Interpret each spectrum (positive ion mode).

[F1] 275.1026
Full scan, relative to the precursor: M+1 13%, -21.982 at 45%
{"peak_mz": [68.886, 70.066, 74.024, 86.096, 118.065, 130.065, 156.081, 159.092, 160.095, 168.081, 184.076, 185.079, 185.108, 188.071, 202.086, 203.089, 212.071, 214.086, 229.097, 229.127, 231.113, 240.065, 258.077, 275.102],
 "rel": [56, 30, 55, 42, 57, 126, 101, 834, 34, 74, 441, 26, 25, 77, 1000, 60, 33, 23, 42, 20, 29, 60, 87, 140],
 "annotation": ["", "", "C2H4NO2+", "", "C8H8N+", "C9H8N+", "C11H10N+", "C10H11N2+", "", "C12H10N+", "C12H10NO+", "", "", "C11H10NO2+", "C12H12NO2+", "", "", "", "C13H13N2O2+", "", "", "C14H10NO3+", "C14H12NO4+", "C14H15N2O4+ (precursor)"]}
Which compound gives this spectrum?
Ion C14H15N2O4+; neutral C14H14N2O4, RDBE 9; structure open. Eluted at 6.2 min. CE 30.

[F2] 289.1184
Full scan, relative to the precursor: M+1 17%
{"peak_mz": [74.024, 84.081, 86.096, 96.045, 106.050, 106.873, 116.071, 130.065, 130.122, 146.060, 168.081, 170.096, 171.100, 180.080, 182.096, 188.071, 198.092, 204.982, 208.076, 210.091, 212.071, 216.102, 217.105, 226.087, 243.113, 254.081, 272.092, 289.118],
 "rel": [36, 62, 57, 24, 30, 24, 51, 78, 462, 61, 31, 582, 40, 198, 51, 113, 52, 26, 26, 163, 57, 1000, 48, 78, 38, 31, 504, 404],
 "annotation": ["", "C5H10N+", "C5H12N+", "", "", "", "C5H10NO2+", "C9H8N+", "", "C9H8NO+", "", "C12H12N+", "", "C13H10N+", "C13H12N+", "C11H10NO2+", "C13H12NO+", "", "", "C14H12NO+", "C13H10NO2+", "C13H14NO2+", "", "C14H12NO2+", "", "", "C15H14NO4+", "C15H17N2O4+ (precursor)"]}
Which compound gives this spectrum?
Ion C15H17N2O4+, likely [M+H]+ of C15H16N2O4; structure open. (p = 0.88). Eluted at 6.2 min. CE 30.
Candidates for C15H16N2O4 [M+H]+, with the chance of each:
- 27% O=C(O)CCC1NC(C(=O)O)Cc2c1[nH]c1ccccc21
- 73% not listed

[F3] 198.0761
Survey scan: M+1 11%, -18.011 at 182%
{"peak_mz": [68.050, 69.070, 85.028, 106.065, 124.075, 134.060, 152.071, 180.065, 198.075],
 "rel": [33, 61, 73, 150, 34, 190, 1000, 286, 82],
 "annotation": ["", "C5H9+", "C4H5O2+", "C7H8N+", "", "C8H8NO+", "C8H10NO2+", "C9H10NO3+", "C9H12NO4+ (precursor)"]}
What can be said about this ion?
Ion C9H12NO4+, likely [M+H]+ of C9H11NO4; structure open. (p = 0.86). Eluted at 6.2 min. CE 30.
Candidates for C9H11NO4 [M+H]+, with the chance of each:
- 26% 2-pyrrol-1-ylpentanedioic acid, O=C(O)CCC(C(=O)O)n1cccc1
- 74% not listed

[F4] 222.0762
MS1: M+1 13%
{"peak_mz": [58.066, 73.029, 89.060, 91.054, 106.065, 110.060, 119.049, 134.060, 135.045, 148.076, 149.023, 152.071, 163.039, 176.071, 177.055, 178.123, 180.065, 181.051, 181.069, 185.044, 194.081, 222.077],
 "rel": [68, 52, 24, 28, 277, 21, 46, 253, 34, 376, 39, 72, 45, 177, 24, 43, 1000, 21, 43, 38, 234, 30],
 "annotation": ["C3H8N+", "C3H5O2+", "", "", "C7H8N+", "", "C8H7O+", "C8H8NO+", "", "C9H10NO+", "", "C8H10NO2+", "C9H7O3+", "C10H10NO2+", "", "", "C9H10NO3+", "", "", "", "C10H12NO3+", "C11H12NO4+ (precursor)"]}
Which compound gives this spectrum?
Ion C11H12NO4+, likely [M+H]+ of C11H11NO4; structure open. (p = 0.92). Eluted at 6.3 min. CE 30.
Candidates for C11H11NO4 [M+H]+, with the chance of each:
- 14% 3-(4-acetamidophenyl)-2-oxopropanoic acid, CC(=O)Nc1ccc(CC(=O)C(=O)O)cc1 (in silico)
- 86% not listed

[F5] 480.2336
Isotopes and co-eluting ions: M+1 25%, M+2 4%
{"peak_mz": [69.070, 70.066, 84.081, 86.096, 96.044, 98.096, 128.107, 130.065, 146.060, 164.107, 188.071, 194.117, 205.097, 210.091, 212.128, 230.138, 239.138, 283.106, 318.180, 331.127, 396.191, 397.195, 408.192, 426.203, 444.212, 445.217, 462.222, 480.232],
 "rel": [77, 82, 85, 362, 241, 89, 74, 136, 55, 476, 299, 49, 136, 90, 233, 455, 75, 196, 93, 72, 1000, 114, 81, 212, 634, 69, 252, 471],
 "annotation": ["C5H9+", "C4H8N+", "C5H10N+", "C5H12N+", "C5H6NO+", "C6H12N+", "C7H14NO+", "C9H8N+", "C9H8NO+", "C10H14NO+", "C11H10NO2+", "C11H16NO2+", "C11H13N2O2+", "C14H12NO+", "C11H18NO3+", "C11H20NO4+", "C12H19N2O3+", "C13H17NO6+•", "C17H24N3O3+", "C17H19N2O5+", "C22H26N3O4+", "", "C23H26N3O4+", "C23H28N3O5+", "C23H30N3O6+", "", "C23H32N3O7+", "C23H34N3O8+ (precursor)"]}
Which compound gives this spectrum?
Ion C23H34N3O8+, likely [M+H]+ of C23H33N3O8; structure open. Class: Carboxylic acids and derivatives. (p = 0.91). Eluted at 6.3 min. CE 30.
Candidates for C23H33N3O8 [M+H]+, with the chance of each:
- 15% CC(C)CC(NCC(=O)C(O)C(O)C(O)CO)C(=O)NC(Cc1c[nH]c2ccccc12)C(=O)O (in silico)
- 4% CCC(C)C(NCC(=O)C(O)C(O)C(O)CO)C(=O)NC(Cc1c[nH]c2ccccc12)C(=O)O (in silico)
- 81% not listed

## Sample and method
Instrument: Thermo Scientific Q Exactive Plus
Repository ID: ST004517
